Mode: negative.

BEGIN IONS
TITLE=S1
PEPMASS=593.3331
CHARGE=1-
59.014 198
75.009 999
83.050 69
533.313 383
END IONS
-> Ion formula C32H49O10-; adduct and structure open. Energy setting: 27.5.
Peak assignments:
- 533.313: C30H45O8- (C2H4O2 lost)
- 83.050: C5H7O-
- 75.009: C2H3O3-
- 59.014: C2H3O2-

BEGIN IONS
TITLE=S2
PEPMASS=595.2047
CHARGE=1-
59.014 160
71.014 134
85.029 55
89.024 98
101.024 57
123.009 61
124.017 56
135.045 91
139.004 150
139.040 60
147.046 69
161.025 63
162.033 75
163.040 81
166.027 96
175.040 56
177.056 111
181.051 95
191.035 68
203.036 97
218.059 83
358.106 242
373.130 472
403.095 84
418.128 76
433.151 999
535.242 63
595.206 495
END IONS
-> Likely formula C28H36O14 ([M-H]-, ion C28H35O14-). Energy setting: 27.5.
Possible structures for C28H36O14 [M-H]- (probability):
- COc1cc(C2OC(OC3OC(CO)C(O)C(O)C3O)C3C(c4cc(OC)c(O)c(OC)c4)OCC23)cc(OC)c1O (in silico), p=6%
- COc1cc(C(=O)C2COC(c3cc(OC)c(O)c(OC)c3)C2COC2OC(CO)C(O)C(O)C2O)cc(OC)c1O, p=5%
- none of these, p=89%
Peak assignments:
- 595.206: C28H35O14- (precursor)
- 433.151: C22H25O9- (C6H10O5 lost)
- 373.130: C20H21O7-
- 358.106: C19H18O7-•
- 203.036: C11H7O4-
- 191.035: C10H7O4-
- 181.051: C9H9O4-
- 177.056: C10H9O3-
- 175.040: C10H7O3-
- 163.040: C9H7O3-
- 161.025: C9H5O3-
- 147.046: C9H7O2-
- 139.040: C7H7O3-
- 135.045: C8H7O2-
- 101.024: C4H5O3-
- 89.024: C3H5O3-
- 85.029: C4H5O2-
- 71.014: C3H3O2-
- 59.014: C2H3O2-

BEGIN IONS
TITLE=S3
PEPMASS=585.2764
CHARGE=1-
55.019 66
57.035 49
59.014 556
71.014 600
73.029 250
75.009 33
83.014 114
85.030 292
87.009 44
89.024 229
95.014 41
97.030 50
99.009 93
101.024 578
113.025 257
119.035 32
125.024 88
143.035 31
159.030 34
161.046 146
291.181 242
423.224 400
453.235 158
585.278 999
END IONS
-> Ion formula C25H45O15-; adduct and structure open. Energy setting: 27.5.
Peak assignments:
- 585.278: C25H45O15- (precursor)
- 453.235: C20H37O11- (C5H8O4 lost)
- 423.224: C19H35O10- (C6H10O5 lost)
- 291.181: C14H27O6-
- 161.046: C6H9O5-
- 159.030: C6H7O5-
- 143.035: C6H7O4-
- 125.024: C6H5O3-
- 119.035: C4H7O4-
- 113.025: C5H5O3-
- 101.024: C4H5O3-
- 99.009: C4H3O3-
- 97.030: C5H5O2-
- 95.014: C5H3O2-
- 89.024: C3H5O3-
- 87.009: C3H3O3-
- 85.030: C4H5O2-
- 83.014: C4H3O2-
- 75.009: C2H3O3-
- 73.029: C3H5O2-
- 71.014: C3H3O2-
- 59.014: C2H3O2-
- 57.035: C3H5O-
- 55.019: C3H3O-

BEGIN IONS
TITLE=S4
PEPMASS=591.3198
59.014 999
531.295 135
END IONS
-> Unassigned. Energy setting: 27.5.

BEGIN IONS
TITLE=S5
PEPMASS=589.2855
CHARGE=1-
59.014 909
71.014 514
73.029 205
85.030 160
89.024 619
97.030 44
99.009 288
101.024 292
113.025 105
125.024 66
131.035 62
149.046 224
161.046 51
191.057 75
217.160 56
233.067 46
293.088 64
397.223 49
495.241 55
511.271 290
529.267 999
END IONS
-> Ion formula C28H45O13-; adduct and structure open. Energy setting: 27.5.
Peak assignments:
- 529.267: C26H41O11- (C2H4O2 lost)
- 397.223: C21H33O7- (C7H12O6 lost)
- 293.088: C11H17O9-
- 233.067: C9H13O7-
- 217.160: C15H21O-
- 191.057: C7H11O6-
- 161.046: C6H9O5-
- 149.046: C5H9O5-
- 131.035: C5H7O4-
- 125.024: C6H5O3-
- 113.025: C5H5O3-
- 101.024: C4H5O3-
- 99.009: C4H3O3-
- 97.030: C5H5O2-
- 89.024: C3H5O3-
- 85.030: C4H5O2-
- 73.029: C3H5O2-
- 71.014: C3H3O2-
- 59.014: C2H3O2-

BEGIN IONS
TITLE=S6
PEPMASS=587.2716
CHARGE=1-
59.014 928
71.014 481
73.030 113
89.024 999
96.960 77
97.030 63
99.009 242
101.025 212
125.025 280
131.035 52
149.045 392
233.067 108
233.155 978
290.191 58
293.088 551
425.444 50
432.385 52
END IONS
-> Likely formula C26H40O11 ([M+CH3COO]-, ion C28H43O13-). Energy setting: 27.5.
Peak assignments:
- 293.088: C11H17O9-
- 233.155: C15H21O2-
- 233.067: C9H13O7-
- 149.045: C5H9O5-
- 131.035: C5H7O4-
- 125.025: C6H5O3-
- 101.025: C4H5O3-
- 99.009: C4H3O3-
- 97.030: C5H5O2-
- 89.024: C3H5O3-
- 73.030: C3H5O2-
- 71.014: C3H3O2-
- 59.014: C2H3O2-

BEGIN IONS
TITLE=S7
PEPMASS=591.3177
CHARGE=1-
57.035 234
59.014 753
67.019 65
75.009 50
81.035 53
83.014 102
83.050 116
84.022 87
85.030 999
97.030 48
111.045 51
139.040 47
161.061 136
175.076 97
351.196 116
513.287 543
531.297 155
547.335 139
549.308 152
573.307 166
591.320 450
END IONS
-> Ion formula C32H47O10-; adduct and structure open. Likely class: Steroids and steroid derivatives. Energy setting: 27.5.
Peak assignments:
- 591.320: C32H47O10- (precursor)
- 573.307: C32H45O9- (H2O lost)
- 549.308: C30H45O9- (C2H2O lost)
- 531.297: C30H43O8- (C2H4O2 lost)
- 513.287: C30H41O7- (C2H6O3 lost)
- 351.196: C23H27O3-
- 175.076: C11H11O2-
- 161.061: C10H9O2-
- 139.040: C7H7O3-
- 111.045: C6H7O2-
- 97.030: C5H5O2-
- 85.030: C4H5O2-
- 83.050: C5H7O-
- 83.014: C4H3O2-
- 81.035: C5H5O-
- 75.009: C2H3O3-
- 67.019: C4H3O-
- 59.014: C2H3O2-
- 57.035: C3H5O-

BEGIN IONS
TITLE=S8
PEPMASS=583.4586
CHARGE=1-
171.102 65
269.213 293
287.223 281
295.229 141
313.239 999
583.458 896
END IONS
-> Ion formula C34H63O7-; adduct and structure open. Energy setting: 27.5.
Peak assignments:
- 583.458: C34H63O7- (precursor)
- 313.239: C18H33O4-
- 295.229: C18H31O3-
- 287.223: C16H31O4-
- 269.213: C16H29O3-
- 171.102: C9H15O3-

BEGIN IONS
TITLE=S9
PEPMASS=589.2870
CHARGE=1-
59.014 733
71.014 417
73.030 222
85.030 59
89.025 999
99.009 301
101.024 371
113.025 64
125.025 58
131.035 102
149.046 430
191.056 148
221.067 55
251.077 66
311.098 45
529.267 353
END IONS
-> Ion formula C28H45O13-; adduct and structure open. Energy setting: 27.5.
Peak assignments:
- 529.267: C26H41O11- (C2H4O2 lost)
- 311.098: C11H19O10-
- 251.077: C9H15O8-
- 221.067: C8H13O7-
- 191.056: C7H11O6-
- 149.046: C5H9O5-
- 131.035: C5H7O4-
- 125.025: C6H5O3-
- 113.025: C5H5O3-
- 101.024: C4H5O3-
- 99.009: C4H3O3-
- 89.025: C3H5O3-
- 85.030: C4H5O2-
- 73.030: C3H5O2-
- 71.014: C3H3O2-
- 59.014: C2H3O2-

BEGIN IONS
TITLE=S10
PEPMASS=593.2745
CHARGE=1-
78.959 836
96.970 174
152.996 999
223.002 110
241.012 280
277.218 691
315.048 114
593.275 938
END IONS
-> Fragments are those of a lysophosphatidylinositol. Mass fits LPI 18:3, C27H47O12P, as [M-H]-. The chain is known only by its carbons and double bonds. Energy setting: 27.5.
Peak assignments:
- 593.275: C27H46O12P- (precursor)
- 315.048: C9H16O10P-
- 277.218: C18H29O2-
- 241.012: C6H10O8P-
- 223.002: C6H8O7P-
- 152.996: C3H6O5P-
- 96.970: H2O4P-
- 78.959: O3P-

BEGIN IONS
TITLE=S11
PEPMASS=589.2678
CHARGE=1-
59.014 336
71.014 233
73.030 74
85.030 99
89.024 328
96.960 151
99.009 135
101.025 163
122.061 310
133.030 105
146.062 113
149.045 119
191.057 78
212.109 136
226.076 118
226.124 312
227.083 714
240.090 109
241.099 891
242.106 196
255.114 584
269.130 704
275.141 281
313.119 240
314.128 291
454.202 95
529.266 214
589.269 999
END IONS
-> Ion formula C32H37N4O7-; adduct and structure open. Energy setting: 27.5.
Peak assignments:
- 589.269: C32H37N4O7- (precursor)
- 454.202: C29H28NO4- (C3H9N3O3 lost)
- 314.128: C17H18N2O4-•
- 313.119: C17H17N2O4-
- 275.141: C15H19N2O3-
- 269.130: C16H17N2O2-
- 255.114: C15H15N2O2-
- 242.106: C14H14N2O2-•
- 241.099: C14H13N2O2-
- 240.090: C14H12N2O2-•
- 227.083: C13H11N2O2-
- 226.124: C15H16NO-
- 149.045: C5H9O5-
- 146.062: C9H8NO-
- 133.030: C8H5O2-
- 122.061: C7H8NO-
- 101.025: C4H5O3-
- 99.009: C4H3O3-
- 89.024: C3H5O3-
- 85.030: C4H5O2-
- 73.030: C3H5O2-
- 71.014: C3H3O2-
- 59.014: C2H3O2-

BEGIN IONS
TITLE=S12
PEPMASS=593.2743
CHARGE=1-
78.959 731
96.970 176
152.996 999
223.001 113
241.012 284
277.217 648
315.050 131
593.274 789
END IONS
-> [M-H]- of LPI 18:3, C27H47O12P (rule-based lipid annotation). Energy setting: 27.5.
Peak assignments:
- 593.274: C27H46O12P- (precursor)
- 315.050: C16H11O7-
- 277.217: C18H29O2-
- 241.012: C6H10O8P-
- 223.001: C6H8O7P-
- 152.996: C3H6O5P-
- 96.970: H2O4P-
- 78.959: O3P-

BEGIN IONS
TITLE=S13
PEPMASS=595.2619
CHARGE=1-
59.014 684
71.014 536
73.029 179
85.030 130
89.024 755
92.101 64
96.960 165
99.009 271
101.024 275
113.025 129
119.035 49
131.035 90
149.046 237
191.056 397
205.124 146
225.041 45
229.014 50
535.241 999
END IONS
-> Ion formula C26H43O15-; adduct and structure open. Energy setting: 27.5.
Peak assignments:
- 535.241: C24H39O13- (C2H4O2 lost)
- 225.041: C10H9O6-
- 205.124: C13H17O2-
- 191.056: C7H11O6-
- 149.046: C5H9O5-
- 131.035: C5H7O4-
- 119.035: C4H7O4-
- 113.025: C5H5O3-
- 101.024: C4H5O3-
- 99.009: C4H3O3-
- 89.024: C3H5O3-
- 85.030: C4H5O2-
- 73.029: C3H5O2-
- 71.014: C3H3O2-
- 59.014: C2H3O2-

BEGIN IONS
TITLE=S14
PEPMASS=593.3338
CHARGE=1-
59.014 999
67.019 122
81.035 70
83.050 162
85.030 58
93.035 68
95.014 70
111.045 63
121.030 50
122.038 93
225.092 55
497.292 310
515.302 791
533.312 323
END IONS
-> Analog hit: Oleandrin | COC1CC(OC2CCC3(C)C(CCC4C3CCC3(C)C(C5=CC(=O)OC5)C(OC(C)=O)CC43O)C2)OC(C)C1O | [M-H]- | delta +18.0106 | +H2O. (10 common, 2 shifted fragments) That gives C32H49O10-. Likely change: water added: a hydrated form, or a less dehydrated ion of the same compound. Treat the relationship as a lead only. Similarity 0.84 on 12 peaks. Energy setting: 27.5.
Peak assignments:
- 533.312: C30H45O8- (C2H4O2 lost)
- 515.302: C30H43O7- (C2H6O3 lost)
- 497.292: C30H41O6- (C2H8O4 lost)
- 225.092: C15H13O2-
- 121.030: C7H5O2-
- 111.045: C6H7O2-
- 95.014: C5H3O2-
- 93.035: C6H5O-
- 85.030: C4H5O2-
- 83.050: C5H7O-
- 81.035: C5H5O-
- 67.019: C4H3O-
- 59.014: C2H3O2-

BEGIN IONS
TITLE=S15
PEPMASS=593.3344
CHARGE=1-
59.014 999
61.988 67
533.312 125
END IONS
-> Level 4: C32H49O10-. Energy setting: 27.5.
Peak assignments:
- 533.312: C30H45O8- (C2H4O2 lost)
- 59.014: C2H3O2-

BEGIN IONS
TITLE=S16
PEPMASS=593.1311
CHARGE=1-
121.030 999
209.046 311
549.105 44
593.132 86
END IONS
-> Likely formula C30H26O13 ([M-H]-, ion C30H25O13-). Energy setting: 27.5.
Possible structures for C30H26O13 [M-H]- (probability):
- O=C(O)c1ccc(C(=O)OCCOC(=O)c2ccc(C(=O)OCCOC(=O)c3ccc(C(=O)OCCO)cc3)cc2)cc1, p=29%
- none of these, p=71%
Peak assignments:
- 593.132: C30H25O13- (precursor)
- 549.105: C28H21O12- (C2H4O lost)
- 209.046: C10H9O5-
- 121.030: C7H5O2-

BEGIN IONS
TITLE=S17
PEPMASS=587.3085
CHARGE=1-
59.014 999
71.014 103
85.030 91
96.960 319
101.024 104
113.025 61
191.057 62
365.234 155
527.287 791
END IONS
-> Ion formula C29H47O12-; adduct and structure open. Energy setting: 27.5.
Peak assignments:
- 527.287: C27H43O10- (C2H4O2 lost)
- 365.234: C21H33O5-
- 191.057: C7H11O6-
- 113.025: C5H5O3-
- 101.024: C4H5O3-
- 85.030: C4H5O2-
- 71.014: C3H3O2-
- 59.014: C2H3O2-

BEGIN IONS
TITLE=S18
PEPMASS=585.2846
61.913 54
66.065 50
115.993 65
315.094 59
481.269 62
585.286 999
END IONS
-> Unknown. Energy setting: 27.5.

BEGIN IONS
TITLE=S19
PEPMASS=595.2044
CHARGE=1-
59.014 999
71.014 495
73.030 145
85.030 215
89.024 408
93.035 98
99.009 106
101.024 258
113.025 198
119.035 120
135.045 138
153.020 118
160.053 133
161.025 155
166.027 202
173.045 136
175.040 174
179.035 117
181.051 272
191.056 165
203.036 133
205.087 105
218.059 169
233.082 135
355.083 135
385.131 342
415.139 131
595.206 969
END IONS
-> Likely formula C28H36O14 ([M-H]-, ion C28H35O14-). Energy setting: 27.5.
Peak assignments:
- 595.206: C28H35O14- (precursor)
- 415.139: C22H23O8- (C6H12O6 lost)
- 385.131: C21H21O7-
- 355.083: C19H15O7-
- 233.082: C13H13O4-
- 218.059: C12H10O4-•
- 205.087: C12H13O3-
- 203.036: C11H7O4-
- 191.056: C7H11O6-
- 181.051: C9H9O4-
- 179.035: C9H7O4-
- 175.040: C10H7O3-
- 173.045: C7H9O5-
- 166.027: C8H6O4-•
- 161.025: C9H5O3-
- 160.053: C10H8O2-•
- 153.020: C7H5O4-
- 135.045: C8H7O2-
- 119.035: C4H7O4-
- 113.025: C5H5O3-
- 101.024: C4H5O3-
- 99.009: C4H3O3-
- 93.035: C6H5O-
- 89.024: C3H5O3-
- 85.030: C4H5O2-
- 73.030: C3H5O2-
- 71.014: C3H3O2-
- 59.014: C2H3O2-

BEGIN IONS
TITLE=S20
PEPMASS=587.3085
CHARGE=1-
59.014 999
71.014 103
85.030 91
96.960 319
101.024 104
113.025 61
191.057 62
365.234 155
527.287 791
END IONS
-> Ion formula C29H47O12-; adduct and structure open. Energy setting: 27.5.
Peak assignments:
- 527.287: C27H43O10- (C2H4O2 lost)
- 365.234: C21H33O5-
- 191.057: C7H11O6-
- 113.025: C5H5O3-
- 101.024: C4H5O3-
- 85.030: C4H5O2-
- 71.014: C3H3O2-
- 59.014: C2H3O2-

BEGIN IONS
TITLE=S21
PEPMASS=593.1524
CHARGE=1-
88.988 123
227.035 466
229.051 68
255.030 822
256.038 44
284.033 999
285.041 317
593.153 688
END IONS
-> C27H30O15, seen as [M-H]-. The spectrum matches kaempferol-3-O-rutinoside, CC1OC(OCC2OC(Oc3c(-c4ccc(O)cc4)oc4cc(O)cc(O)c4c3=O)C(O)C(O)C2O)C(O)C(O)C1O (MSI level 2). Could also be Kaempferol-3-O-glucosyl(1-2)rhamnoside (CC1OC(Oc2c(-c3ccc(O)cc3)oc3cc(O)cc(O)c3c2=O)C(OC2OC(CO)C(O)C(O)C2O)C(O)C1O). Energy setting: 27.5.
Peak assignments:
- 593.153: C27H29O15- (precursor)
- 285.041: C15H9O6-
- 284.033: C15H8O6-•
- 229.051: C13H9O4-
- 227.035: C13H7O4-

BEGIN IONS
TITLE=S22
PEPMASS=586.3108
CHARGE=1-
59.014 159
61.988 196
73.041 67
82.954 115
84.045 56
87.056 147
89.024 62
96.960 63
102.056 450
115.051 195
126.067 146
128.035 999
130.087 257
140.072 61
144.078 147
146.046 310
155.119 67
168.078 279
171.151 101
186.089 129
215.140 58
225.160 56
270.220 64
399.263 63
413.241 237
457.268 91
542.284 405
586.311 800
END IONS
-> Ion formula C26H44N5O10-; adduct and structure open. Likely class: Carboxylic acids and derivatives. Energy setting: 27.5.
Peak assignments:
- 586.311: C26H44N5O10- (precursor)
- 542.284: C24H40N5O9- (C2H4O lost)
- 215.140: C10H19N2O3-
- 186.089: C7H12N3O3-
- 171.151: C9H19N2O-
- 168.078: C7H10N3O2-
- 155.119: C8H15N2O-
- 146.046: C5H8NO4-
- 144.078: C5H10N3O2-
- 140.072: C7H10NO2-
- 130.087: C6H12NO2-
- 128.035: C5H6NO3-
- 126.067: C5H8N3O-
- 115.051: C4H7N2O2-
- 102.056: C4H8NO2-
- 89.024: C3H5O3-
- 87.056: C3H7N2O-
- 84.045: C4H6NO-
- 73.041: C2H5N2O-
- 59.014: C2H3O2-

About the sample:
Organism listed for the study: Crataegus pinnatifida
Instrument: Q Exactive
Study: Reference metabolome of Crataegus pinnatifida, several tissues, redundant spectra removed
